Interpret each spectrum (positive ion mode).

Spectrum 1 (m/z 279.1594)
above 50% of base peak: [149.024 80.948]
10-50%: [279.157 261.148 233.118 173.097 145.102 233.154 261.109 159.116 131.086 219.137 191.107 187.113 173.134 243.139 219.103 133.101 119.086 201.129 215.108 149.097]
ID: Likely formula C16H22O4 ([M+H]+, ion C16H23O4+). (p = 1.00). RT 2.7 min.
Ranked candidates for C16H22O4 [M+H]+: 16% Dibutyl phthalate, CCCCOC(=O)c1ccccc1C(=O)OCCCC | 3% Diisobutyl phthalate, CC(C)COC(=O)c1ccccc1C(=O)OCC(C)C | 3% Octyl hydrogen phthalate, CCCCCCCCOC(=O)c1ccccc1C(=O)O | 3% MEHP, CCCCC(CC)COC(=O)c1ccccc1C(=O)O | 75% other
Assigned peaks: 119.086 = C9H11+ | 131.086 = C10H11+ | 133.101 = C10H13+ | 145.102 = C11H13+ | 149.024 = C8H5O3+ | 149.097 = C10H13O+ | 159.116 = C12H15+ | 173.134 = C13H17+ | 187.113 = C13H15O+ (loss of C3H8O3) | 191.107 = C12H15O2+ (loss of C4H8O2) | 219.137 = C14H19O2+ (loss of C2H4O2) | 233.118 = C14H17O3+ (loss of C2H6O) | 233.154 = C15H21O2+ (loss of CH2O2) | 243.139 = C16H19O2+ (loss of 2 H2O) | 261.148 = C16H21O3+ (loss of H2O) | 279.157 = C16H23O4+ precursor

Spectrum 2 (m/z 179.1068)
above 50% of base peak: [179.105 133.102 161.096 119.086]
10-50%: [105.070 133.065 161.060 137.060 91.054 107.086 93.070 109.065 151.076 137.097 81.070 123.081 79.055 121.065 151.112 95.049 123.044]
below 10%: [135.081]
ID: Unassigned. RT 2.8 min.

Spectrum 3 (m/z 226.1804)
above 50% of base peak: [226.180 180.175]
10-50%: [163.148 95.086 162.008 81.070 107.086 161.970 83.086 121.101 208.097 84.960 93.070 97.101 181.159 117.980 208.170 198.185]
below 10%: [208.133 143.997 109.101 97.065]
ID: The ion is C13H24NO2+. (p = 1.00). RT 7.4 min.
Assigned peaks: 81.070 = C6H9+ | 83.086 = C6H11+ | 93.070 = C7H9+ | 95.086 = C7H11+ | 97.065 = C6H9O+ | 97.101 = C7H13+ | 107.086 = C8H11+ | 109.101 = C8H13+ | 121.101 = C9H13+ | 163.148 = C12H19+ (loss of CH5NO2) | 180.175 = C12H22N+ (loss of CH2O2) | 181.159 = C12H21O+ (loss of CH3NO) | 198.185 = C12H24NO+ (loss of CO) | 208.170 = C13H22NO+ (loss of H2O) | 226.180 = C13H24NO2+ precursor

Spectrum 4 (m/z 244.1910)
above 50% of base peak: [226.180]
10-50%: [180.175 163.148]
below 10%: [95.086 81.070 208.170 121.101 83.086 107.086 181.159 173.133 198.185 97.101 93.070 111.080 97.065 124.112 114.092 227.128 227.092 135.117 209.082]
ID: Likely formula C13H25NO3 ([M+H]+, ion C13H26NO3+). Likely class: Fatty Acyls. (p = 0.98). RT 7.4 min.
Ranked candidates for C13H25NO3 [M+H]+: 21% 13-amino-13-oxotridecanoic acid, NC(=O)CCCCCCCCCCCC(=O)O (in silico) | 79% other
Assigned peaks: 81.070 = C6H9+ | 83.086 = C6H11+ | 95.086 = C7H11+ | 97.101 = C7H13+ | 107.086 = C8H11+ | 121.101 = C9H13+ | 163.148 = C12H19+ (loss of CH7NO3) | 173.133 = C13H17+ (loss of H9NO3) | 180.175 = C12H22N+ (loss of CH2O2 + H2O) | 181.159 = C12H21O+ (loss of CH5NO2) | 198.185 = C12H24NO+ (loss of CH2O2) | 208.170 = C13H22NO+ (loss of 2 H2O) | 226.180 = C13H24NO2+ (loss of H2O)

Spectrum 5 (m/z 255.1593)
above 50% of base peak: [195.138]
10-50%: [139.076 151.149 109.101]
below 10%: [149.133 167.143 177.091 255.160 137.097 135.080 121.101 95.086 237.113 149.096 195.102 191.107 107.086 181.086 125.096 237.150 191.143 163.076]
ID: The ion is C14H23O4+. (p = 0.99). RT 8.6 min.
Assigned peaks: 95.086 = C7H11+ | 107.086 = C8H11+ | 109.101 = C8H13+ | 121.101 = C9H13+ | 125.096 = C8H13O+ | 135.080 = C9H11O+ | 137.097 = C9H13O+ | 139.076 = C8H11O2+ | 149.096 = C10H13O+ | 149.133 = C11H17+ | 151.149 = C11H19+ | 167.143 = C11H19O+ (loss of C3H4O3) | 177.091 = C11H13O2+ (loss of C3H10O2) | 181.086 = C10H13O3+ (loss of C4H10O) | 191.107 = C12H15O2+ (loss of C2H8O2) | 195.102 = C11H15O3+ (loss of C3H8O) | 195.138 = C12H19O2+ (loss of C2H4O2) | 237.150 = C14H21O3+ (loss of H2O) | 255.160 = C14H23O4+ precursor

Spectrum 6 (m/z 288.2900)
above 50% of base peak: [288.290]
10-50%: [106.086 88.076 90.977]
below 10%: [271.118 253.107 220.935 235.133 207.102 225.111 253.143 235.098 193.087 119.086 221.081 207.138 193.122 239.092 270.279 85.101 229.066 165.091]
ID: The ion is C17H38NO2+. (p = 0.99). RT 8.9 min.
Ranked candidates for C17H34O2 [M+NH4]+: 30% FA 17:0, CCCCCCCCCCCCCCCCC(=O)O | 28% Methyl hexadecanoate, CCCCCCCCCCCCCCCC(=O)OC | 42% other
Assigned peaks: 85.101 = C6H13+ | 88.076 = C4H10NO+ | 106.086 = C4H12NO2+ | 270.279 = C17H36NO+ (loss of H2O) | 288.290 = C17H38NO2+ precursor

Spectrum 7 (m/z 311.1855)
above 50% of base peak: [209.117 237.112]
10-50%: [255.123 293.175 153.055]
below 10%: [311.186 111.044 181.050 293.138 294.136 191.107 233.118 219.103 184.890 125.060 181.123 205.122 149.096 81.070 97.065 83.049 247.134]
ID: Best ion formula, uncertain: C17H27O5+. (p = 0.83). RT 9.4 min.
Assigned peaks: 111.044 = C6H7O2+ | 153.055 = C8H9O3+ | 181.050 = C9H9O4+ | 209.117 = C12H17O3+ | 237.112 = C13H17O4+ (loss of C4H10O) | 255.123 = C13H19O5+ (loss of C4H8) | 293.175 = C17H25O4+ (loss of H2O) | 311.186 = C17H27O5+ precursor

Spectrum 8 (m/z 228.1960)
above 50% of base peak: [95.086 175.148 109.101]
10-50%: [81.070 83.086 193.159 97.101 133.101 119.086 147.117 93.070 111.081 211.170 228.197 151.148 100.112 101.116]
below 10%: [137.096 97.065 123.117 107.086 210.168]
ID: The ion is C13H26NO2+. Likely class: Fatty Acyls. (p = 1.00). RT 9.4 min.
Assigned peaks: 81.070 = C6H9+ | 83.086 = C6H11+ | 93.070 = C7H9+ | 95.086 = C7H11+ | 97.065 = C6H9O+ | 97.101 = C7H13+ | 100.112 = C6H14N+ | 107.086 = C8H11+ | 109.101 = C8H13+ | 111.081 = C7H11O+ | 119.086 = C9H11+ | 123.117 = C9H15+ | 133.101 = C10H13+ (loss of C3H13NO2) | 147.117 = C11H15+ (loss of C2H11NO2) | 151.148 = C11H19+ (loss of C2H7NO2) | 175.148 = C13H19+ (loss of 2 H2O + NH3) | 193.159 = C13H21O+ (loss of H2O + NH3) | 211.170 = C13H23O2+ (loss of NH3) | 228.197 = C13H26NO2+ precursor

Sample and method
Instrument: Q Exactive
Study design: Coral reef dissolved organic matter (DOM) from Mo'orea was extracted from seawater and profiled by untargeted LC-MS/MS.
Method: Q Exactive LC-MS/MS, PPL extract
Run type: blank
Title: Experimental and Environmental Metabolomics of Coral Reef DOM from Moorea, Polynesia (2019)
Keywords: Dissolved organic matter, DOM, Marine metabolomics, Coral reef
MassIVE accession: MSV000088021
